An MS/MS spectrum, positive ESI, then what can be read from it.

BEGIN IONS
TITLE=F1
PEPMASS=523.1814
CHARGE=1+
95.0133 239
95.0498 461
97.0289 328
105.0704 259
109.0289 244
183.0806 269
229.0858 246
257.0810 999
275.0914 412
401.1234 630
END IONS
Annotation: Composition C25H31O12+; not identified further. Confidence 0.99. Energy setting: 27.5.
Fragment ions: 401.1234 C21H21O8+ | 275.0914 C15H15O5+ | 257.0810 C15H13O4+ | 229.0858 C14H13O3+ | 183.0806 C13H11O+ | 109.0289 C6H5O2+ | 105.0704 C8H9+ | 97.0289 C5H5O2+ | 95.0498 C6H7O+ | 95.0133 C5H3O2+

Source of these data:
Organism listed for the study: Melia azedarach
Mass spectrometer: Q Exactive
Study: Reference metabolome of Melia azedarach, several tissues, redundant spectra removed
